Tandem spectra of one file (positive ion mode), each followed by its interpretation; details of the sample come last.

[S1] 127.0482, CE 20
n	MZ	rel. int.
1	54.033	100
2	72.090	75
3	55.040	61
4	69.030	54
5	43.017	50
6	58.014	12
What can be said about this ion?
Ion formula C5H7N2O2+; adduct and structure open. May be an in-source fragment. Confidence 0.98. RT = 1.4 min

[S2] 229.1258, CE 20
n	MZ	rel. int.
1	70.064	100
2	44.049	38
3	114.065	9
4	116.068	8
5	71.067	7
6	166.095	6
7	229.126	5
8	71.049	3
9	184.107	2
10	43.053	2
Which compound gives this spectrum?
Ion C9H17N4O3+, likely [M+H]+ of C9H16N4O3; structure open. Confidence 0.99. RT = 1.3 min.
Candidates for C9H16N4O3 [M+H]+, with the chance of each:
CC1NC(=NCCCC(N)C(=O)O)N=C1O (23%)
CN1CC(=O)NC1=NCCCC(N)C(=O)O (in silico) (5%)
CC1N=C(NC(CCCN)C(=O)O)NC1=O (4%)
not listed (68%)

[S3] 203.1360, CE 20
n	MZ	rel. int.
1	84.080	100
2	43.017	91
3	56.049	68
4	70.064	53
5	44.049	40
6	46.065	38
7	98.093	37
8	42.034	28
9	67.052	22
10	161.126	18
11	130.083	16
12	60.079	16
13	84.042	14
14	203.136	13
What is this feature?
Fragment formulas: 84.080 C5H10N+, 56.049 C3H6N+, 43.017 C2H3O+. Ion C9H19N2O3+, likely [M+H]+ of C9H18N2O3; structure open. Class: Carboxylic acids and derivatives. Confidence 0.95. RT = 1.5 min.
Candidates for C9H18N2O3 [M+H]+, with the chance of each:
N2-acetyl,N6-methyllysine, CNCCCCC(NC(C)=O)C(=O)O (21%)
not listed (79%)

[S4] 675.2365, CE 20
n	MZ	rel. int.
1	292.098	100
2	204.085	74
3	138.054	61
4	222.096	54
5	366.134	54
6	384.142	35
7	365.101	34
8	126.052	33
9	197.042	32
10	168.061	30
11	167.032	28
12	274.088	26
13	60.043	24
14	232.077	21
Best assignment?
6'-SLN, CC(=O)NC1C(O)OC(CO)C(OC2OC(COC3(C(=O)O)CC(O)C(NC(C)=O)C(C(O)C(O)CO)O3)C(O)C(O)C2O)C1O or a close isomer (C25H42N2O19, [M+H]+). Confidence 1.00. RT = 1.4 min.
Candidates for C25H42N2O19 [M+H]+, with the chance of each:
6'-SLN, CC(=O)NC1C(O)OC(CO)C(OC2OC(COC3(C(=O)O)CC(O)C(NC(C)=O)C(C(O)C(O)CO)O3)C(O)C(O)C2O)C1O (25%)
Adgggg, CC(=O)NC1C(O)CC(OC2C(O)C(CO)OC(OC3C(O)C(CO)OC(O)C3NC(C)=O)C2O)(C(=O)O)OC1C(O)C(O)CO (16%)
CC(=O)NC1C(O)CC(OCC2OC(OC3C(O)C(CO)OC(O)C3NC(C)=O)C(O)C(O)C2O)(C(=O)O)OC1C(O)C(O)CO (9%)
3'-SLN, CC(=O)NC1C(O)OC(CO)C(OC2OC(CO)C(O)C(OC3(C(=O)O)CC(O)C(NC(C)=O)C(C(O)C(O)CO)O3)C2O)C1O (5%)
CC(=O)NC1C(O)OC(COC2(C(=O)O)CC(O)C(NC(C)=O)C(C(O)C(O)CO)O2)C(OC2OC(CO)C(O)C(O)C2O)C1O (3%)
not listed (42%)

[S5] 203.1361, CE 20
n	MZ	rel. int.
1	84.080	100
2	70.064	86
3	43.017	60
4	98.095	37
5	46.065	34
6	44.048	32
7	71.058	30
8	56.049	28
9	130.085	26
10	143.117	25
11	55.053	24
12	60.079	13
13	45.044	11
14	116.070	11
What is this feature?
Ion C9H19N2O3+, likely [M+H]+ of C9H18N2O3; structure open. Confidence 0.95. RT = 1.5 min.
Candidates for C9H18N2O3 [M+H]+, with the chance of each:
N2-acetyl,N6-methyllysine, CNCCCCC(NC(C)=O)C(=O)O (21%)
not listed (79%)

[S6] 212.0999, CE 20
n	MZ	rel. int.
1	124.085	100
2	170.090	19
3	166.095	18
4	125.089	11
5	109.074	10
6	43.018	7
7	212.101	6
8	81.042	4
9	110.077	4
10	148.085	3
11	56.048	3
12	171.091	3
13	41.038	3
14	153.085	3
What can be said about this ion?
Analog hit: N-Acetylhistidine | CC(=O)NC(Cc1c[nH]cn1)C(=O)O | [M+H]+ | delta +14.0157 | +CH2. (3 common, 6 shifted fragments) That gives C9H13N3O3 ([M+H]+). The scaffold is a hypothesis. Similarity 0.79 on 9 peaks. RT = 1.5 min

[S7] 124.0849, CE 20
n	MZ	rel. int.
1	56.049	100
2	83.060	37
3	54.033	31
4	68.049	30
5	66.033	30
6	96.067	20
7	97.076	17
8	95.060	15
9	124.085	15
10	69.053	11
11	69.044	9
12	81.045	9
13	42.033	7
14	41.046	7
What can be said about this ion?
Ion formula C6H10N3+; adduct and structure open. Confidence 1.00. RT = 1.5 min

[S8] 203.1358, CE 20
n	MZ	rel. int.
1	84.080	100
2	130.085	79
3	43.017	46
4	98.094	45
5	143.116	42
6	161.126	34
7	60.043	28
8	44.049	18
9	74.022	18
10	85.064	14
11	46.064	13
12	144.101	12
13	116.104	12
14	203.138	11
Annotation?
Ion formula C9H19N2O3+; adduct and structure open. Class: Carboxylic acids and derivatives. Confidence 1.00. RT = 1.5 min

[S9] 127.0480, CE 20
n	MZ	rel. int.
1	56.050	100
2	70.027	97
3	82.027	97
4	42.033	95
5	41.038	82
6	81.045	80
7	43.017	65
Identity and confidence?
Ion formula C5H7N2O2+; adduct and structure open. May be an in-source fragment. Confidence 0.92. RT = 1.4 min

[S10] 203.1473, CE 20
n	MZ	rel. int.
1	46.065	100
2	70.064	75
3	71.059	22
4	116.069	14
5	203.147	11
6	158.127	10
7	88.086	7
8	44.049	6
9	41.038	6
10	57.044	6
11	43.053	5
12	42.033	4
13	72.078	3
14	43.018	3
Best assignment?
Ion C8H19N4O2+, likely [M+H]+ of C8H18N4O2; structure open. Class: Carboxylic acids and derivatives. Confidence 0.96. RT = 1.2 min

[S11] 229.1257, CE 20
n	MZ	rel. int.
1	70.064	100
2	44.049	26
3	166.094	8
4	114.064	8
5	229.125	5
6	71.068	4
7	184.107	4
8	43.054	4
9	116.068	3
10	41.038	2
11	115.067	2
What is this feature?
Ion C9H17N4O3+, likely [M+H]+ of C9H16N4O3; structure open. Class: Carboxylic acids and derivatives. Confidence 0.98. RT = 1.3 min.
Candidates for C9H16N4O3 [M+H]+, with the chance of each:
CC1NC(=NCCCC(N)C(=O)O)N=C1O (23%)
CN1CC(=O)NC1=NCCCC(N)C(=O)O (in silico) (5%)
CC1N=C(NC(CCCN)C(=O)O)NC1=O (4%)
not listed (68%)

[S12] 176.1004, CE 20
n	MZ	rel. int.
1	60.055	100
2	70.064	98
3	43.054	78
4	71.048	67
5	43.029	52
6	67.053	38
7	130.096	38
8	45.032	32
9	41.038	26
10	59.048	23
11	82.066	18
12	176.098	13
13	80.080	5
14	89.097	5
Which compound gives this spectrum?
Ion C6H14N3O3+, likely [M+H]+ of C6H13N3O3; structure open. Confidence 0.95. RT = 1.4 min.
Candidates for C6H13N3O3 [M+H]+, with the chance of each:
5-Guanidino-2-hydroxypentanoic acid, N=C(N)NCCCC(O)C(=O)O (35%)
not listed (65%)

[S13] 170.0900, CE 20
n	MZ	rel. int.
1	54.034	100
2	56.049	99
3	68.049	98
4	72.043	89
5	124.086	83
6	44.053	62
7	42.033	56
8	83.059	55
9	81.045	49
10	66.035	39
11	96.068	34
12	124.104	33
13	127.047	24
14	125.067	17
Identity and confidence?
Ion formula C7H12N3O2+; adduct and structure open. May be an in-source fragment. Confidence 0.93. RT = 1.5 min

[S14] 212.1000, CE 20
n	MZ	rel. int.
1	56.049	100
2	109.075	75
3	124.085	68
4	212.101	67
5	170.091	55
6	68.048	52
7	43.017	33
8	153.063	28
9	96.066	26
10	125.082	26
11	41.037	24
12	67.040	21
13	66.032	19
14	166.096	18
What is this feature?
Assigned ions: 170.091 C7H12N3O2+, 124.085 C6H10N3+, 109.075 C6H9N2+, 68.048 C4H6N+, 56.049 C3H6N+, 43.017 C2H3O+. Ion C9H14N3O3+, likely [M+H]+ of C9H13N3O3; structure open. Confidence 0.95. RT = 1.4 min.
Candidates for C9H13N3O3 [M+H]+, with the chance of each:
N-Acetyl-1-methyl-histidine, CC(=O)NC(Cc1cn(C)cn1)C(=O)O (33%)
N-Acetyl-3-methylhistidine, CC(=O)NC(Cc1cncn1C)C(=O)O (4%)
not listed (63%)

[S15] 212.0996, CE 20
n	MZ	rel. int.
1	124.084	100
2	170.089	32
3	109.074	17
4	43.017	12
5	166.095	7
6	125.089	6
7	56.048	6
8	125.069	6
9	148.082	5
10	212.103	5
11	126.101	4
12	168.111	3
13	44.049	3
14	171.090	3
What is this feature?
Ion C9H14N3O3+, likely [M+H]+ of C9H13N3O3; structure open. Confidence 0.95. RT = 1.5 min

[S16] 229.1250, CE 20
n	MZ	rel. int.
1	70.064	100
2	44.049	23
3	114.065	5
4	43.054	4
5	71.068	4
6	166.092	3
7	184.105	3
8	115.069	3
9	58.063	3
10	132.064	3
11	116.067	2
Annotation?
Main product ions: 114.065 C4H8N3O+, 70.064 C4H8N+, 44.049 C2H6N+, 43.054 C3H7+. Ion C9H17N4O3+, likely [M+H]+ of C9H16N4O3; structure open. Confidence 0.98. RT = 1.3 min.
Candidates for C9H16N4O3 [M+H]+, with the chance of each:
CC1NC(=NCCCC(N)C(=O)O)N=C1O (23%)
CN1CC(=O)NC1=NCCCC(N)C(=O)O (in silico) (5%)
CC1N=C(NC(CCCN)C(=O)O)NC1=O (4%)
not listed (68%)

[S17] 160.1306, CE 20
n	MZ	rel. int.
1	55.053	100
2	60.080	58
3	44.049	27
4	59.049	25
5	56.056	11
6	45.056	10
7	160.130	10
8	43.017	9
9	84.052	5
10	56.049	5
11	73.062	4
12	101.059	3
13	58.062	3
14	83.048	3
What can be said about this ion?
Ion formula C8H18NO2+; adduct and structure open. Confidence 1.00. RT = 1.5 min

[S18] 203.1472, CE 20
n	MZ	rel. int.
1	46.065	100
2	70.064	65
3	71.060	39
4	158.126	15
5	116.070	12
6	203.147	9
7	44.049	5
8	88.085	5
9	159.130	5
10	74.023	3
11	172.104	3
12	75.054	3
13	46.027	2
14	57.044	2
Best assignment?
Ion C8H19N4O2+, likely [M+H]+ of C8H18N4O2; structure open. Class: Carboxylic acids and derivatives. Confidence 0.97. RT = 1.3 min

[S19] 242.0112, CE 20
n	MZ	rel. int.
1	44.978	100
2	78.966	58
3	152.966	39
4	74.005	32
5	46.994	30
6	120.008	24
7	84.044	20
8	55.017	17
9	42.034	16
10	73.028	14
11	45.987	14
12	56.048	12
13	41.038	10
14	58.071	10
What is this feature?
Assigned ions: 78.966 CH3S2+, 44.978 CHS+. Ion C6H12NO5S2+, likely [M+H]+ of C6H11NO5S2; structure open. Confidence 0.95. RT = 1.5 min.
Candidates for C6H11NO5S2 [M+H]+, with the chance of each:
3-Mercaptolactate-cysteine disulfide, NC(CSSCC(O)C(=O)O)C(=O)O (33%)
not listed (67%)

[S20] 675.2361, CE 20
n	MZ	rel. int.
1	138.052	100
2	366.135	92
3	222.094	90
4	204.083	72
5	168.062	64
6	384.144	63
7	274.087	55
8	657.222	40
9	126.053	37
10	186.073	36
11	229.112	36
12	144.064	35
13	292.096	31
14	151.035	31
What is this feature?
Fragment formulas: 384.144 C14H26NO11+, 274.087 C18H12NO2+, 222.094 C8H16NO6+. 6'-SLN, CC(=O)NC1C(O)OC(CO)C(OC2OC(COC3(C(=O)O)CC(O)C(NC(C)=O)C(C(O)C(O)CO)O3)C(O)C(O)C2O)C1O or a close isomer (C25H42N2O19, [M+H]+). Confidence 0.98. RT = 1.5 min.
Candidates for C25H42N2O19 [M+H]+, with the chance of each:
6'-SLN, CC(=O)NC1C(O)OC(CO)C(OC2OC(COC3(C(=O)O)CC(O)C(NC(C)=O)C(C(O)C(O)CO)O3)C(O)C(O)C2O)C1O (21%)
Adgggg, CC(=O)NC1C(O)CC(OC2C(O)C(CO)OC(OC3C(O)C(CO)OC(O)C3NC(C)=O)C2O)(C(=O)O)OC1C(O)C(O)CO (6%)
3'-SLN, CC(=O)NC1C(O)OC(CO)C(OC2OC(CO)C(O)C(OC3(C(=O)O)CC(O)C(NC(C)=O)C(C(O)C(O)CO)O3)C2O)C1O (5%)
not listed (68%)

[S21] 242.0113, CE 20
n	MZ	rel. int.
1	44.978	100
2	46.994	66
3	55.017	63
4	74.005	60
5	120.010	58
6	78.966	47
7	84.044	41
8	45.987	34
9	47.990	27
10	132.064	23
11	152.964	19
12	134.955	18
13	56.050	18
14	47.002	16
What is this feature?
Ion C6H12NO5S2+, likely [M+H]+ of C6H11NO5S2; structure open. Confidence 0.95. RT = 1.5 min.
Candidates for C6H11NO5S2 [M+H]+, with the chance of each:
3-Mercaptolactate-cysteine disulfide, NC(CSSCC(O)C(=O)O)C(=O)O (33%)
not listed (67%)

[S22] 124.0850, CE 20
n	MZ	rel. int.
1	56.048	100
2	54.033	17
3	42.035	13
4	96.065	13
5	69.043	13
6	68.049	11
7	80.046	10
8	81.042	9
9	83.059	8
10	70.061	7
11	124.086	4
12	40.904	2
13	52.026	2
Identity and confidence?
Ion C6H10N3+, likely [M+H]+ of C6H9N3; structure open. Confidence 0.96. RT = 1.5 min

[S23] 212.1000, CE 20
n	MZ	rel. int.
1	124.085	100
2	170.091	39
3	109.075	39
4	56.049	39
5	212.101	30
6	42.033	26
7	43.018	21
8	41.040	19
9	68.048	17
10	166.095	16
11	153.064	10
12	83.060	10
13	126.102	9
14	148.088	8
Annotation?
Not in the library, but it fragments like N-Acetylhistidine (CC(=O)NC(Cc1c[nH]cn1)C(=O)O) offset by +14.0157 = +CH2. (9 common, 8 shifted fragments) Ion C9H14N3O3+, neutral C9H13N3O3. The link is tentative. RT = 1.4 min

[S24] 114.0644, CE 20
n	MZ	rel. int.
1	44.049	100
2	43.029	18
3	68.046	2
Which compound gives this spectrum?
Ion formula C4H8N3O+; adduct and structure open. May be an in-source fragment. Confidence 1.00. RT = 1.3 min

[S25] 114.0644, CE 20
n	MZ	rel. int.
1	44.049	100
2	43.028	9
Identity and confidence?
Ion formula C4H8N3O+; adduct and structure open. May be an in-source fragment. Confidence 1.00. RT = 1.1 min

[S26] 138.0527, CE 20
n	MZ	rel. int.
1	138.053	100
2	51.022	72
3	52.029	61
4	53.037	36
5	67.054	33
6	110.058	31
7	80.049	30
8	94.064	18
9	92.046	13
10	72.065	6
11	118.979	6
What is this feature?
Ion formula C7H8NO2+; adduct and structure open. Confidence 1.00. RT = 1.4 min

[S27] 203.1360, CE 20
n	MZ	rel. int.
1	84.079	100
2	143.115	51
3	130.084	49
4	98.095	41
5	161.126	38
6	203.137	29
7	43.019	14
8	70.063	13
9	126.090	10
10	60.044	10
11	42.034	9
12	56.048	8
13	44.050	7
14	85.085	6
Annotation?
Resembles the [M+H]+ spectrum of a known compound (CCCNCCCCC(NC(C)=O)C(=O)O, m/z 231.1703); the precursor differs by -C2H4. 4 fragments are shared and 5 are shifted. So [M+H]+ of C9H18N2O3. The formula is firmer than the structure. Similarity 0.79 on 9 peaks. RT = 1.5 min

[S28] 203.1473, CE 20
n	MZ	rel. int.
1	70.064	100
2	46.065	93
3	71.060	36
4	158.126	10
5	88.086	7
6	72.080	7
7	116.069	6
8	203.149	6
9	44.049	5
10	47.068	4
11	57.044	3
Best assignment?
Ion formula C8H19N4O2+; adduct and structure open. Confidence 1.00. RT = 1.2 min

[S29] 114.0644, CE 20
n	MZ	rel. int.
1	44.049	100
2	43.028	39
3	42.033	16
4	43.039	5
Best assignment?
Ion formula C4H8N3O+; adduct and structure open. May be an in-source fragment. Confidence 1.00. RT = 1.3 min

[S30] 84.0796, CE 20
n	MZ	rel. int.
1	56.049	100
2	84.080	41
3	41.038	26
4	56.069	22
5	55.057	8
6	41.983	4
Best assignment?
Ion formula C5H10N+; adduct and structure open. May be an in-source fragment. Confidence 0.95. RT = 1.5 min

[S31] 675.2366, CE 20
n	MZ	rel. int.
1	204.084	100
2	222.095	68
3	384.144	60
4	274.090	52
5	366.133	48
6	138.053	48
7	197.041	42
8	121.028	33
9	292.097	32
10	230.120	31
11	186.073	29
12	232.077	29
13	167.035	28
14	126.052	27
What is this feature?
6'-SLN, CC(=O)NC1C(O)OC(CO)C(OC2OC(COC3(C(=O)O)CC(O)C(NC(C)=O)C(C(O)C(O)CO)O3)C(O)C(O)C2O)C1O or a close isomer (C25H42N2O19, [M+H]+). Class: Organooxygen compounds. Confidence 1.00. RT = 1.4 min.
Candidates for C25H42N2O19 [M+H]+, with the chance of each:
6'-SLN, CC(=O)NC1C(O)OC(CO)C(OC2OC(COC3(C(=O)O)CC(O)C(NC(C)=O)C(C(O)C(O)CO)O3)C(O)C(O)C2O)C1O (25%)
Adgggg, CC(=O)NC1C(O)CC(OC2C(O)C(CO)OC(OC3C(O)C(CO)OC(O)C3NC(C)=O)C2O)(C(=O)O)OC1C(O)C(O)CO (12%)
3'-SLN, CC(=O)NC1C(O)OC(CO)C(OC2OC(CO)C(O)C(OC3(C(=O)O)CC(O)C(NC(C)=O)C(C(O)C(O)CO)O3)C2O)C1O (8%)
not listed (55%)

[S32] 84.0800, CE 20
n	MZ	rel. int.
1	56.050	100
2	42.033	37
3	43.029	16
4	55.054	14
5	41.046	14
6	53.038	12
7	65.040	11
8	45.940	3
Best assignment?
Main product ions: 56.050 C3H6N+, 55.054 C4H7+, 53.038 C4H5+, 42.033 C2H4N+. Ion formula C5H10N+; adduct and structure open. Confidence 1.00. RT = 1.5 min

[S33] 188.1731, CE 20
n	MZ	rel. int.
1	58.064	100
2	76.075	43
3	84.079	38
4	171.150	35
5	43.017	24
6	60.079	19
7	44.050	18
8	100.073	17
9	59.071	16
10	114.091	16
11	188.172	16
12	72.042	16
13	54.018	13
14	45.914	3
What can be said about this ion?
Assigned ions: 171.150 C9H19N2O+, 84.079 C5H10N+, 76.075 C3H10NO+, 60.079 C3H10N+, 58.064 C3H8N+, 43.017 C2H3O+. Ion formula C9H22N3O+; adduct and structure open. Confidence 1.00. RT = 1.1 min

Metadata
Species: Homo sapiens
Instrument: Bruker TIMS tof MS
Sample metadata: material: urine; extract: FASP filtrate; sample source: Urine; factor: Metabolite peak Area; chromatography: Reversed phase; Bruker Intensity Solo 1.8 C18-2 (2.1 × 100 mm 1.8 μm 90 Å)
Data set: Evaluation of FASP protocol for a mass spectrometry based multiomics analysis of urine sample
